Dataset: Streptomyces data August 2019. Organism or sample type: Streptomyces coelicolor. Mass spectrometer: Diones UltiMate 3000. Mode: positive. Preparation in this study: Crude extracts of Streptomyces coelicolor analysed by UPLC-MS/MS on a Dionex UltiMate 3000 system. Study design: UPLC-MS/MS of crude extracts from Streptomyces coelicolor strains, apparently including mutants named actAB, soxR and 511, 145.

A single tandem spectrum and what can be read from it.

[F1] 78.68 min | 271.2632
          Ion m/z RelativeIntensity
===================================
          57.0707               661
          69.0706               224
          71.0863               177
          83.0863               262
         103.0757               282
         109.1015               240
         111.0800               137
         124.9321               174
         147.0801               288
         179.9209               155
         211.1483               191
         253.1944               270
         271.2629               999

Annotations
F1 (271.2632): Ion C17H35O2+, likely [M+H]+ of C17H34O2; structure open. Class: Fatty Acyls.
Fragment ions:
271.2629 = C17H35O2+ (precursor)
111.0800 = C7H11O+ loss of C10H24O
109.1015 = C8H13+ loss of C9H22O2
103.0757 = C5H11O2+ loss of C12H24
83.0863 = C6H11+ loss of C11H24O2
71.0863 = C5H11+
69.0706 = C5H9+
57.0707 = C4H9+
